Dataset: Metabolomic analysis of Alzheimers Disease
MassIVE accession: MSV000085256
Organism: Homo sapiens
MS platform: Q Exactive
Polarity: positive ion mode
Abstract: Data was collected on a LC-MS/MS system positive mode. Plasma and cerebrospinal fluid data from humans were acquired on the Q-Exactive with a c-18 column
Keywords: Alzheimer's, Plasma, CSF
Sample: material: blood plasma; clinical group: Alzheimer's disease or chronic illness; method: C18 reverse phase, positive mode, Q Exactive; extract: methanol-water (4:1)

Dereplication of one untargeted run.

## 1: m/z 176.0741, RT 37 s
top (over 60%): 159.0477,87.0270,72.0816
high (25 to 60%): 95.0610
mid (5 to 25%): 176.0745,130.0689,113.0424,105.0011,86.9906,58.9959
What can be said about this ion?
Likely formula C7H13NO2S ([M+H]+, ion C7H14NO2S+). Likely class: Carboxylic acids and derivatives.
Structure candidates for C7H13NO2S [M+H]+, most likely first: 2-propyl-1,3-thiazolidine-4-carboxylic acid, CCCC1NC(C(=O)O)CS1 (0.42); 2-propan-2-yl-1,3-thiazolidine-4-carboxylic acid, CC(C)C1NC(C(=O)O)CS1 (0.15); not listed (0.43)
Peak formulas, by exact mass: 58.9959 = C2H3S+; 72.0816 = C4H10N+; 86.9906 = C3H3OS+ (loss of C4H11NO); 87.0270 = C4H7S+ (loss of C3H7NO2); 105.0011 = C3H5O2S+ (loss of C4H9N); 113.0424 = C6H9S+ (loss of CH5NO2); 130.0689 = C6H12NS+ (loss of CH2O2); 159.0477 = C7H11O2S+ (loss of NH3); 176.0745 = precursor

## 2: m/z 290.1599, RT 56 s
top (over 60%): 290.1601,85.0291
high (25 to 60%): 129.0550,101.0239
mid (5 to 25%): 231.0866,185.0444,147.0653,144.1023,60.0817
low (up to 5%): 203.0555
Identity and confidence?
Fragments are those of a acylcarnitine. Mass fits CAR 6:1;O2, C13H23NO6, as [M+H]+.
Peak formulas, by exact mass: 60.0817 = C3H10N+; 85.0291 = C4H5O2+; 101.0239 = C4H5O3+; 129.0550 = C6H9O3+; 144.1023 = C7H14NO2+; 147.0653 = C6H11O4+; 231.0866 = C10H15O6+ (loss of C3H9N); 290.1601 = precursor

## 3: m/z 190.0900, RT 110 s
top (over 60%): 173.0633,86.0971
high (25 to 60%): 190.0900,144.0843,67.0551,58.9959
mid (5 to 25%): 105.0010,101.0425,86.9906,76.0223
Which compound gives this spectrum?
Likely formula C8H15NO2S ([M+H]+, ion C8H16NO2S+). Likely class: Carboxylic acids and derivatives.
Structure candidates for C8H15NO2S [M+H]+, most likely first: 2-(2-methylpropyl)-1,3-thiazolidine-4-carboxylic acid, CC(C)CC1NC(C(=O)O)CS1 (0.35); 2-butyl-1,3-thiazolidine-4-carboxylic acid, CCCCC1NC(C(=O)O)CS1 (0.17); 2-butan-2-yl-1,3-thiazolidine-4-carboxylic acid, CCC(C)C1NC(C(=O)O)CS1 (0.03); not listed (0.45)
Peak formulas, by exact mass: 58.9959 = C2H3S+; 67.0551 = C5H7+; 76.0223 = C2H6NS+; 86.0971 = C5H12N+; 86.9906 = C3H3OS+; 101.0425 = C5H9S+ (loss of C3H7NO2); 105.0010 = C3H5O2S+ (loss of C5H11N); 144.0843 = C7H14NS+ (loss of CH2O2); 173.0633 = C8H13O2S+ (loss of NH3); 190.0900 = precursor

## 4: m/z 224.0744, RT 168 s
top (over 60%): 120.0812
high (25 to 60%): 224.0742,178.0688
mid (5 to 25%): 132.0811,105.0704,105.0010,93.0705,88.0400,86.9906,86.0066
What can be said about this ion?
Likely formula C11H13NO2S ([M+H]+, ion C11H14NO2S+). Likely class: Carboxylic acids and derivatives.
Structure candidates for C11H13NO2S [M+H]+, most likely first: 2-(4-methylphenyl)-1,3-thiazolidine-4-carboxylic acid, Cc1ccc(C2NC(C(=O)O)CS2)cc1 (0.40); 2-(2-methylphenyl)-1,3-thiazolidine-4-carboxylic acid, Cc1ccccc1C1NC(C(=O)O)CS1 (0.05); 2-(3-methylphenyl)-1,3-thiazolidine-4-carboxylic acid, Cc1cccc(C2NC(C(=O)O)CS2)c1 (0.05); not listed (0.50)
Peak formulas, by exact mass: 86.0066 = C3H4NS+; 86.9906 = C3H3OS+; 88.0400 = C3H6NO2+; 93.0705 = C7H9+; 105.0010 = C3H5O2S+; 105.0704 = C8H9+; 120.0812 = C8H10N+; 132.0811 = C9H10N+ (loss of C2H4O2S); 178.0688 = C10H12NS+ (loss of CH2O2); 224.0742 = precursor

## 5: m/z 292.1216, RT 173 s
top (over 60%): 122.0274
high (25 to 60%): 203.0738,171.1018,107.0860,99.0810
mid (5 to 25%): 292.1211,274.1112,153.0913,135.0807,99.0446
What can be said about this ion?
Likely formula C12H21NO5S ([M+H]+, ion C12H22NO5S+). Likely class: Carboxylic acids and derivatives.
Peak formulas, by exact mass: 99.0446 = C5H7O2+; 99.0810 = C6H11O+; 107.0860 = C8H11+; 122.0274 = C3H8NO2S+; 135.0807 = C9H11O+; 153.0913 = C9H13O2+; 171.1018 = C9H15O3+; 203.0738 = C9H15O3S+ (loss of C3H7NO2); 274.1112 = C12H20NO4S+ (loss of H2O); 292.1211 = precursor

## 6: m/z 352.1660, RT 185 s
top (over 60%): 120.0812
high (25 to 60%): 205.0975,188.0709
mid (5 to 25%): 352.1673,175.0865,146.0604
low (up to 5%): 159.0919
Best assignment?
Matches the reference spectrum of H-phe-trp-oh. Formula C20H21N3O3, ion [M+H]+, structure NC(Cc1ccccc1)C(=O)NC(Cc1c[nH]c2ccccc12)C(=O)O. Class: Organic acids and derivatives / Carboxylic acids and derivatives.
Peak formulas, by exact mass: 120.0812 = C8H10N+ phenylalanine immonium; 146.0604 = C9H8NO+; 159.0919 = C10H11N2+ tryptophan immonium; 175.0865 = C10H11N2O+; 188.0709 = C11H10NO2+ (piece *C(Cc1c[nH]c2ccccc12)C(=O)O); 205.0975 = C11H13N2O2+ (piece *NC(Cc1c[nH]c2ccccc12)C(=O)O); 352.1673 = precursor

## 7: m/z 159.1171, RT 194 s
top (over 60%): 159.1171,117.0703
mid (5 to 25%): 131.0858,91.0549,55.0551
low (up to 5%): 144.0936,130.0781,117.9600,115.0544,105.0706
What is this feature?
Ion formula C12H15+; adduct and structure open.
Peak formulas, by exact mass: 55.0551 = C4H7+; 91.0549 = C7H7+ (loss of C5H8); 117.0703 = C9H9+ (loss of C3H6); 131.0858 = C10H11+ (loss of C2H4); 159.1171 = precursor

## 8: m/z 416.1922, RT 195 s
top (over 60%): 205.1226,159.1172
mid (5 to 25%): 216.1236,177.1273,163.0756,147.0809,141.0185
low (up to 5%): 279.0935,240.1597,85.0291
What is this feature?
Likely formula C19H26O9 ([M+NH4]+, ion C19H30NO9+).
Peak formulas, by exact mass: 85.0291 = C4H5O2+; 141.0185 = C6H5O4+; 147.0809 = C10H11O+; 159.1172 = C12H15+; 163.0756 = C10H11O2+; 177.1273 = C12H17O+; 205.1226 = C13H17O2+; 216.1236 = C10H18NO4+; 240.1597 = C13H22NO3+

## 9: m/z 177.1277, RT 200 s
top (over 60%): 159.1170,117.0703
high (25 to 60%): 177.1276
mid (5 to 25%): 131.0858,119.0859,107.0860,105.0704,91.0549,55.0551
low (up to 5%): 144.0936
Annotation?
Ion formula C12H17O+; adduct and structure open.
Peak formulas, by exact mass: 55.0551 = C4H7+; 91.0549 = C7H7+ (loss of C5H10O); 105.0704 = C8H9+ (loss of C4H8O); 107.0860 = C8H11+ (loss of C4H6O); 117.0703 = C9H9+ (loss of C3H8O); 119.0859 = C9H11+ (loss of C3H6O); 131.0858 = C10H11+ (loss of C2H6O); 159.1170 = C12H15+ (loss of H2O); 177.1276 = precursor

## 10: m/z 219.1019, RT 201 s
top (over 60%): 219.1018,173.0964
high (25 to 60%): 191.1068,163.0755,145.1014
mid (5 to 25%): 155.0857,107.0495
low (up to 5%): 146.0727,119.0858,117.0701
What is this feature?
Ion formula C13H15O3+; adduct and structure open. Likely class: Phenylpropanoic acids.
Structure candidates for C13H16O4 [M+H-H2O]+, most likely first: Ibuprofen carboxy acid, CC(Cc1ccc(C(C)C(=O)O)cc1)C(=O)O (0.30); not listed (0.70)
Peak formulas, by exact mass: 107.0495 = C7H7O+; 117.0701 = C9H9+; 145.1014 = C11H13+ (loss of C2H2O3); 155.0857 = C12H11+ (loss of CH2O2 + H2O); 163.0755 = C10H11O2+ (loss of C3H4O); 173.0964 = C12H13O+ (loss of CH2O2); 191.1068 = C12H15O2+ (loss of CO); 219.1018 = precursor

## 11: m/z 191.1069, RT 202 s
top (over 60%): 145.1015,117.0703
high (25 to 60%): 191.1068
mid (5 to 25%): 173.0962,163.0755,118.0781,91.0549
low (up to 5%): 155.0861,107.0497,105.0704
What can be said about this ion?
Ion formula C12H15O2+; adduct and structure open. May be an in-source fragment. Possibly an in-source product of 10.
Peak formulas, by exact mass: 91.0549 = C7H7+; 107.0497 = C7H7O+ (loss of C5H8O); 117.0703 = C9H9+ (loss of C3H6O2); 145.1015 = C11H13+ (loss of CH2O2); 163.0755 = C10H11O2+ (loss of C2H4); 173.0962 = C12H13O+ (loss of H2O); 191.1068 = precursor

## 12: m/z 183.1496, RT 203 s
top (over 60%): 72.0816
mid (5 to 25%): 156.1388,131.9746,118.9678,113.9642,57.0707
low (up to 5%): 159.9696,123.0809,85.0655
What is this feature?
Likely formula C10H18N2O ([M+H]+, ion C10H19N2O+).
Peak formulas, by exact mass: 57.0707 = C4H9+; 72.0816 = C4H10N+; 156.1388 = C9H18NO+ (loss of HCN)

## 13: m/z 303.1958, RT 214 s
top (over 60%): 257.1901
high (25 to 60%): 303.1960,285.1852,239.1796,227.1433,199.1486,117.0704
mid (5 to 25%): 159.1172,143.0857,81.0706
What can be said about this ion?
Ion formula C19H27O3+; adduct and structure open.
Peak formulas, by exact mass: 81.0706 = C6H9+; 117.0704 = C9H9+; 143.0857 = C11H11+; 159.1172 = C12H15+; 199.1486 = C15H19+; 227.1433 = C16H19O+ (loss of C3H8O2); 239.1796 = C18H23+ (loss of CH2O2 + H2O); 257.1901 = C18H25O+ (loss of CH2O2); 285.1852 = C19H25O2+ (loss of H2O); 303.1960 = precursor

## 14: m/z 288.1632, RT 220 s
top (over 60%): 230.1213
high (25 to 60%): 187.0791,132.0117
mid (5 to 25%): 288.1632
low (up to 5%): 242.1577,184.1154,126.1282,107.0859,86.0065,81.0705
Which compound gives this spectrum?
Likely formula C14H25NO3S ([M+H]+, ion C14H26NO3S+). Likely class: Carboxylic acids and derivatives.
Peak formulas, by exact mass: 81.0705 = C6H9+; 86.0065 = C3H4NS+; 132.0117 = C4H6NO2S+; 184.1154 = C10H18NS+; 187.0791 = C9H15O2S+; 230.1213 = C11H20NO2S+ (loss of C3H6O); 288.1632 = precursor

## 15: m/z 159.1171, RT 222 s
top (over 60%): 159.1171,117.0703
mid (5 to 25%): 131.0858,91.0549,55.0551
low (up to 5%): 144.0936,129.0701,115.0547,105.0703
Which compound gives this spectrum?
Ion formula C12H15+; adduct and structure open. May be an in-source fragment.
Peak formulas, by exact mass: 55.0551 = C4H7+; 91.0549 = C7H7+ (loss of C5H8); 115.0547 = C9H7+ (loss of C3H8); 117.0703 = C9H9+ (loss of C3H6); 131.0858 = C10H11+ (loss of C2H4); 159.1171 = precursor

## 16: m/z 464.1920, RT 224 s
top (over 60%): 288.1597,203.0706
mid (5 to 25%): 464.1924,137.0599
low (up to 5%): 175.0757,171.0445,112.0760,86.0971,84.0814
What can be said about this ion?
Ion formula C23H30NO9+; adduct and structure open. Likely class: Organooxygen compounds.
Peak formulas, by exact mass: 112.0760 = C6H10NO+; 137.0599 = C8H9O2+; 203.0706 = C12H11O3+; 288.1597 = C17H22NO3+; 464.1924 = precursor

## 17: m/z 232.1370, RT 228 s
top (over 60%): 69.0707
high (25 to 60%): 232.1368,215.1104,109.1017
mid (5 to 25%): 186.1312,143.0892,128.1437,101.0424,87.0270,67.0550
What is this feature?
Likely formula C11H21NO2S ([M+H]+, ion C11H22NO2S+). Likely class: Carboxylic acids and derivatives.
Structure candidates for C11H21NO2S [M+H]+, most likely first: 2-heptan-3-yl-1,3-thiazolidine-4-carboxylic acid, CCCCC(CC)C1NC(C(=O)O)CS1 (0.29); 2-heptyl-1,3-thiazolidine-4-carboxylic acid, CCCCCCCC1NC(C(=O)O)CS1 (0.18); CCCCCC(C)C1NC(C(=O)O)CS1 (in silico) (0.03); not listed (0.50)
Peak formulas, by exact mass: 67.0550 = C5H7+; 69.0707 = C5H9+; 87.0270 = C4H7S+; 101.0424 = C5H9S+; 109.1017 = C8H13+; 128.1437 = C8H18N+; 143.0892 = C8H15S+ (loss of C3H7NO2); 186.1312 = C10H20NS+ (loss of CH2O2); 215.1104 = C11H19O2S+ (loss of NH3); 232.1368 = precursor

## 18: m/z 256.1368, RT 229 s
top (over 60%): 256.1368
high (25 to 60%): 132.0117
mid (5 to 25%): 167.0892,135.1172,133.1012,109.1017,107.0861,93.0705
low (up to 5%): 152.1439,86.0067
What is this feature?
Ion formula C13H22NO2S+; adduct and structure open. Likely class: Carboxylic acids and derivatives.
Peak formulas, by exact mass: 86.0067 = C3H4NS+; 93.0705 = C7H9+; 107.0861 = C8H11+; 109.1017 = C8H13+; 132.0117 = C4H6NO2S+; 133.1012 = C10H13+; 135.1172 = C10H15+; 152.1439 = C10H18N+; 167.0892 = C10H15S+ (loss of C3H7NO2); 256.1368 = precursor

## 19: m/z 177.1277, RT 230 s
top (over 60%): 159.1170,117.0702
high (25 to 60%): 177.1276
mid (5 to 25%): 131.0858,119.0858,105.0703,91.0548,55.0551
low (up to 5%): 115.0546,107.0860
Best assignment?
Ion formula C12H17O+; adduct and structure open.
Peak formulas, by exact mass: 55.0551 = C4H7+; 91.0548 = C7H7+ (loss of C5H10O); 105.0703 = C8H9+ (loss of C4H8O); 107.0860 = C8H11+ (loss of C4H6O); 117.0702 = C9H9+ (loss of C3H8O); 119.0858 = C9H11+ (loss of C3H6O); 131.0858 = C10H11+ (loss of C2H6O); 159.1170 = C12H15+ (loss of H2O); 177.1276 = precursor

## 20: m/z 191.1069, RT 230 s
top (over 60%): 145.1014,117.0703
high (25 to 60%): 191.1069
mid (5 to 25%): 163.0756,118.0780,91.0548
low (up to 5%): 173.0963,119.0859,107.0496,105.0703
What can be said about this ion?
Ion formula C12H15O2+; adduct and structure open. May be an in-source fragment.
Peak formulas, by exact mass: 91.0548 = C7H7+; 107.0496 = C7H7O+ (loss of C5H8O); 117.0703 = C9H9+ (loss of C3H6O2); 145.1014 = C11H13+ (loss of CH2O2); 163.0756 = C10H11O2+ (loss of C2H4); 191.1069 = precursor

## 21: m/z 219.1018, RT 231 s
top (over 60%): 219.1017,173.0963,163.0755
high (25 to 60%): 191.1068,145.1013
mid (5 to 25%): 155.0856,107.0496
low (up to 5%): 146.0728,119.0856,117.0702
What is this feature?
Ion formula C13H15O3+; adduct and structure open. Likely class: Phenylpropanoic acids.
Structure candidates for C13H16O4 [M+H-H2O]+, most likely first: Ibuprofen carboxy acid, CC(Cc1ccc(C(C)C(=O)O)cc1)C(=O)O (0.30); not listed (0.70)
Peak formulas, by exact mass: 107.0496 = C7H7O+; 117.0702 = C9H9+; 145.1013 = C11H13+ (loss of C2H2O3); 155.0856 = C12H11+ (loss of CH2O2 + H2O); 163.0755 = C10H11O2+ (loss of C3H4O); 173.0963 = C12H13O+ (loss of CH2O2); 191.1068 = C12H15O2+ (loss of CO); 219.1017 = precursor

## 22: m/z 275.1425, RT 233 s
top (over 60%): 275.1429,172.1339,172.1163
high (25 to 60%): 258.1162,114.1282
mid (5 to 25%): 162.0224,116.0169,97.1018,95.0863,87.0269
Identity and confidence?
Likely formula C12H22N2O3S ([M+H]+, ion C12H23N2O3S+). Likely class: Carboxylic acids and derivatives.
Structure candidates for C12H22N2O3S [M+H]+, most likely first: CCCCCCC1NC(C(=O)NCC(=O)O)CS1 (in silico) (0.19); not listed (0.81)
Peak formulas, by exact mass: 87.0269 = C4H7S+; 95.0863 = C7H11+; 97.1018 = C7H13+; 114.1282 = C7H16N+; 116.0169 = C4H6NOS+; 162.0224 = C5H8NO3S+; 172.1163 = C9H18NS+; 172.1339 = C9H18NO2+; 258.1162 = C12H20NO3S+ (loss of NH3); 275.1429 = precursor

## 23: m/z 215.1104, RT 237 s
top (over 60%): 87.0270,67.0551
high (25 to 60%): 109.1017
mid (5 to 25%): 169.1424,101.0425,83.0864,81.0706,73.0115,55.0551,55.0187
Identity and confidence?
Ion formula C11H19O2S+; adduct and structure open.
Structure candidates for C11H18O2S [M+H]+, most likely first: C=CC(=O)OCCCCCCC1CS1 (in silico) (0.11); not listed (0.89)
Peak formulas, by exact mass: 55.0187 = C3H3O+; 55.0551 = C4H7+; 67.0551 = C5H7+; 73.0115 = C3H5S+; 81.0706 = C6H9+; 83.0864 = C6H11+; 87.0270 = C4H7S+; 101.0425 = C5H9S+; 109.1017 = C8H13+

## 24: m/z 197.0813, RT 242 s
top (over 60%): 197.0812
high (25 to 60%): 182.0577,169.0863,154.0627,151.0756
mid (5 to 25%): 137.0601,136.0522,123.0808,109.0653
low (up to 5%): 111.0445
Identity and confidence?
Likely formula C10H12O4 ([M+H]+, ion C10H13O4+).
Structure candidates for C10H12O4 [M+H]+, most likely first: 2,6-dimethoxy-3,5-dimethylcyclohexa-2,5-diene-1,4-dione, COC1=C(C)C(=O)C(C)=C(OC)C1=O (0.07); Aurantiogliocladin, COC1=C(OC)C(=O)C(C)=C(C)C1=O (0.05); 4,5-dimethoxy-3,6-dimethylcyclohexa-3,5-diene-1,2-dione, COC1=C(C)C(=O)C(=O)C(C)=C1OC (0.04); not listed (0.84)
Peak formulas, by exact mass: 109.0653 = C7H9O+ (loss of C3H4O3); 111.0445 = C6H7O2+ (loss of C4H6O2); 123.0808 = C8H11O+ (loss of C2H2O3); 136.0522 = C8H8O2+•; 137.0601 = C8H9O2+ (loss of C2H4O2); 151.0756 = C9H11O2+ (loss of CH2O2); 154.0627 = C8H10O3+•; 169.0863 = C9H13O3+ (loss of CO); 182.0577 = C9H10O4+•; 197.0812 = precursor

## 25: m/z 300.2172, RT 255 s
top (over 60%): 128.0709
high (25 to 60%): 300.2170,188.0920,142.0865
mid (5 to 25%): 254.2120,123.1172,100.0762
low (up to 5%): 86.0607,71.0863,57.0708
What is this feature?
Likely formula C16H29NO4 ([M+H]+, ion C16H30NO4+). Likely class: Carboxylic acids and derivatives.
Structure candidates for C16H29NO4 [M+H]+, most likely first: 4-(2-ethylhexoxy)-4-oxo-2-pyrrolidin-1-ylbutanoic acid, CCCCC(CC)COC(=O)CC(C(=O)O)N1CCCC1 (0.22); CCCCC(CC)COC(=O)CCN1CCCC1C(=O)O (in silico) (0.08); not listed (0.70)
Peak formulas, by exact mass: 57.0708 = C4H9+; 71.0863 = C5H11+; 86.0607 = C4H8NO+; 100.0762 = C5H10NO+; 123.1172 = C9H15+; 128.0709 = C6H10NO2+; 142.0865 = C7H12NO2+; 188.0920 = C8H14NO4+; 254.2120 = C15H28NO2+ (loss of CH2O2); 300.2170 = precursor

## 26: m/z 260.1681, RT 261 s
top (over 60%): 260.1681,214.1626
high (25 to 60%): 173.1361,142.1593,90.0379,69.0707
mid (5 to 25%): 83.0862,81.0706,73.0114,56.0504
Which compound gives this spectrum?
Ion formula C13H26NO2S+; adduct and structure open. Likely class: Carboxylic acids and derivatives.
Peak formulas, by exact mass: 56.0504 = C3H6N+; 69.0707 = C5H9+; 73.0114 = C3H5S+; 81.0706 = C6H9+; 83.0862 = C6H11+; 90.0379 = C3H8NS+; 142.1593 = C9H20N+; 173.1361 = C10H21S+ (loss of C3H5NO2); 214.1626 = C12H24NS+ (loss of CH2O2); 260.1681 = precursor

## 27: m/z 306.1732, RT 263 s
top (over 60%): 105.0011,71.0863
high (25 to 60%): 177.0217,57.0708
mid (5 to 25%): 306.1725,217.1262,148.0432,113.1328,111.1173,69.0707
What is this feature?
Ion formula C14H28NO4S+; adduct and structure open. Likely class: Carboxylic acids and derivatives.
Peak formulas, by exact mass: 57.0708 = C4H9+; 69.0707 = C5H9+; 71.0863 = C5H11+; 105.0011 = C3H5O2S+; 111.1173 = C8H15+; 113.1328 = C8H17+; 148.0432 = C5H10NO2S+; 177.0217 = C6H9O4S+; 217.1262 = C11H21O2S+ (loss of C3H7NO2); 306.1725 = precursor

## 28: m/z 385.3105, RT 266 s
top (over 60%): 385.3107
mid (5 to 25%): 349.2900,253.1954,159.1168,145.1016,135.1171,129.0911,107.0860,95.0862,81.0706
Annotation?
Ion formula C26H41O2+; adduct and structure open. Likely class: Steroids and steroid derivatives.
Peak formulas, by exact mass: 81.0706 = C6H9+; 95.0862 = C7H11+; 107.0860 = C8H11+; 129.0911 = C7H13O2+; 135.1171 = C10H15+; 145.1016 = C11H13+; 159.1168 = C12H15+; 253.1954 = C19H25+; 349.2900 = C26H37+ (loss of 2 H2O); 385.3107 = precursor

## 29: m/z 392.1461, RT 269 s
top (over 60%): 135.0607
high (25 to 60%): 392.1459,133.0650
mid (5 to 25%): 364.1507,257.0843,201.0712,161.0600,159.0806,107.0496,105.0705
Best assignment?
Putatively Ezetimibe (C24H21F2NO3, [M+H-H2O]+): c1(C2C(CCC(O)c3ccc(F)cc3)C(=O)N2c2ccc(F)cc2)ccc(O)cc1. Compound class: Organoheterocyclic compounds / Lactams.
Peak formulas, by exact mass: 107.0496 = C7H7O+; 133.0650 = C9H9O+; 135.0607 = C9H8F+; 161.0600 = C10H9O2+; 392.1459 = precursor

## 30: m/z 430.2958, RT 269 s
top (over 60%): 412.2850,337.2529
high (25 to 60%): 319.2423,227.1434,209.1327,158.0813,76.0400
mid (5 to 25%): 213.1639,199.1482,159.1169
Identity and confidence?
Ion formula C26H40NO4+; adduct and structure open. Likely class: Steroids and steroid derivatives.
Peak formulas, by exact mass: 76.0400 = C2H6NO2+; 158.0813 = C7H12NO3+; 159.1169 = C12H15+; 199.1482 = C15H19+; 209.1327 = C16H17+; 213.1639 = C16H21+; 227.1434 = C16H19O+; 319.2423 = C24H31+; 337.2529 = C24H33O+ (loss of C2H7NO3); 412.2850 = C26H38NO3+ (loss of H2O)
